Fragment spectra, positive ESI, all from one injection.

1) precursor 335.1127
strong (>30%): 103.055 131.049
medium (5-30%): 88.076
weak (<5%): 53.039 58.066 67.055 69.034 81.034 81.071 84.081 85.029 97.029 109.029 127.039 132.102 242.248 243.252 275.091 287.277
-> The ion is C17H19O7+. Likely class: Cinnamic acids and derivatives. CE 27.5.
Fragment ions: 103.055: C8H7+; 131.049: C9H7O+

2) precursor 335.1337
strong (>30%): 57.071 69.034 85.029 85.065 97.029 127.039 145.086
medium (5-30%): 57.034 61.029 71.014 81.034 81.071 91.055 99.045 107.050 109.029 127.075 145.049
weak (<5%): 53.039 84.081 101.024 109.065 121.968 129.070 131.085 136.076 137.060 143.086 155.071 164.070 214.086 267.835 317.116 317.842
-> Best ion formula, uncertain: C14H23O9+. CE 27.5.
Fragment ions: 57.034: C3H5O+; 57.071: C4H9+; 61.029: C2H5O2+; 69.034: C4H5O+; 71.014: C3H3O2+; 81.034: C5H5O+; 81.071: C6H9+; 85.029: C4H5O2+; 85.065: C5H9O+; 91.055: C7H7+; 97.029: C5H5O2+; 99.045: C5H7O2+; 107.050: C7H7O+; 109.029: C6H5O2+; 127.039: C6H7O3+; 127.075: C7H11O2+; 145.049: C6H9O4+; 145.086: C7H13O3+

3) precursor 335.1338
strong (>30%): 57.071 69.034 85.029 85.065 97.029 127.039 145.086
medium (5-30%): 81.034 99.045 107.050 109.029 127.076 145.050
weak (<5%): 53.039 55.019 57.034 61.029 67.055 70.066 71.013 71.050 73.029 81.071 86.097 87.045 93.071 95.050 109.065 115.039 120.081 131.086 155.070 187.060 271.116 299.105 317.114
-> Best ion formula, uncertain: C14H23O9+. CE 27.5.
Fragment ions: 57.034: C3H5O+; 57.071: C4H9+; 69.034: C4H5O+; 71.013: C3H3O2+; 81.034: C5H5O+; 81.071: C6H9+; 85.029: C4H5O2+; 85.065: C5H9O+; 97.029: C5H5O2+; 99.045: C5H7O2+; 107.050: C7H7O+; 109.029: C6H5O2+; 127.039: C6H7O3+; 127.076: C7H11O2+; 145.050: C6H9O4+; 145.086: C7H13O3+

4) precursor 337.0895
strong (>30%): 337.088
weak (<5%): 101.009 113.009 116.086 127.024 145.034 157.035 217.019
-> Unknown. CE 27.5.

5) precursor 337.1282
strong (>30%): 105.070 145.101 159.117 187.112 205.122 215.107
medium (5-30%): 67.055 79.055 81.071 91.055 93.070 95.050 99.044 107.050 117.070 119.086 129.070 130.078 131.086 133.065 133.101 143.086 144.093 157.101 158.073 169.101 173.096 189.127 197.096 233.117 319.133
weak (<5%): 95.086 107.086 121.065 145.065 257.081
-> C17H21O7+; most likely C17H20O7 as [M+H]+. No structure assigned. CE 27.5.
Fragment ions: 67.055: C5H7+; 79.055: C6H7+; 81.071: C6H9+; 91.055: C7H7+; 93.070: C7H9+; 95.050: C6H7O+; 95.086: C7H11+; 99.044: C5H7O2+; 105.070: C8H9+; 107.050: C7H7O+; 107.086: C8H11+; 117.070: C9H9+; 119.086: C9H11+; 121.065: C8H9O+; 129.070: C10H9+; 131.086: C10H11+; 133.065: C9H9O+; 133.101: C10H13+; 143.086: C11H11+; 145.065: C10H9O+; 145.101: C11H13+; 157.101: C12H13+; 159.117: C12H15+; 169.101: C13H13+; 173.096: C12H13O+; 187.112: C13H15O+; 189.127: C13H17O+; 197.096: C14H13O+; 205.122: C13H17O2+; 215.107: C14H15O2+; 233.117: C14H17O3+; 257.081: C15H13O4+ (C2H8O3 lost)

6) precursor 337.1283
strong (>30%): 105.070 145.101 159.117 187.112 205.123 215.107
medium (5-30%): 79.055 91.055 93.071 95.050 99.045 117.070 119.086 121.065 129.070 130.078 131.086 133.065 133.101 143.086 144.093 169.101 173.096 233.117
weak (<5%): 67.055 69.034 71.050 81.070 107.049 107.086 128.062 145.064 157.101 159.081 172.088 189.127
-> C17H21O7+; most likely C17H20O7 as [M+H]+. No structure assigned. CE 27.5.
Fragment ions: 67.055: C5H7+; 69.034: C4H5O+; 71.050: C4H7O+; 79.055: C6H7+; 91.055: C7H7+; 93.071: C7H9+; 95.050: C6H7O+; 99.045: C5H7O2+; 105.070: C8H9+; 107.049: C7H7O+; 107.086: C8H11+; 117.070: C9H9+; 119.086: C9H11+; 121.065: C8H9O+; 129.070: C10H9+; 131.086: C10H11+; 133.065: C9H9O+; 133.101: C10H13+; 143.086: C11H11+; 145.064: C10H9O+; 145.101: C11H13+; 157.101: C12H13+; 159.117: C12H15+; 169.101: C13H13+; 173.096: C12H13O+; 187.112: C13H15O+; 189.127: C13H17O+; 205.123: C13H17O2+; 215.107: C14H15O2+; 233.117: C14H17O3+

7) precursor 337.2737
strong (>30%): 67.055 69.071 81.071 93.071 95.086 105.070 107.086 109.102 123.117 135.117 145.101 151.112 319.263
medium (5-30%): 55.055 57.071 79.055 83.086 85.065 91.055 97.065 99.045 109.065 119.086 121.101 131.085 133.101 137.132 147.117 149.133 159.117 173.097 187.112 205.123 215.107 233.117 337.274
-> C21H37O3+; most likely C21H36O3 as [M+H]+. No structure assigned. CE 27.5.
Candidates for C21H36O3 [M+H]+, with the chance of each: Pregnanetriol, CC(O)C1(O)CCC2C3CCC4CC(O)CCC4(C)C3CCC21C: 0.27; other: 0.73
Fragment ions: 55.055: C4H7+; 57.071: C4H9+; 67.055: C5H7+; 69.071: C5H9+; 79.055: C6H7+; 81.071: C6H9+; 83.086: C6H11+; 85.065: C5H9O+; 91.055: C7H7+; 93.071: C7H9+; 95.086: C7H11+; 97.065: C6H9O+; 99.045: C5H7O2+; 105.070: C8H9+; 107.086: C8H11+; 109.065: C7H9O+; 109.102: C8H13+; 119.086: C9H11+; 121.101: C9H13+; 123.117: C9H15+; 131.085: C10H11+; 133.101: C10H13+; 135.117: C10H15+; 137.132: C10H17+; 145.101: C11H13+; 147.117: C11H15+; 149.133: C11H17+; 151.112: C10H15O+; 159.117: C12H15+; 173.097: C12H13O+; 319.263: C21H35O2+ (H2O lost); 337.274: precursor

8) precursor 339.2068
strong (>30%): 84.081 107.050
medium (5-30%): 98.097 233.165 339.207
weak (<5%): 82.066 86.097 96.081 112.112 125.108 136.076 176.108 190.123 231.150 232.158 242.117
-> Ion C21H27N2O2+; neutral C21H26N2O2, RDBE 10; structure open. CE 27.5.
Fragment ions: 84.081: C5H10N+; 98.097: C6H12N+; 107.050: C7H7O+; 125.108: C7H13N2+; 233.165: C14H21N2O+; 339.207: precursor

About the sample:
Organism listed for the study: Bletilla striata
Mass spectrometer: Q Exactive
Data set: Reference metabolome of Bletilla striata, several tissues, redundant spectra removed
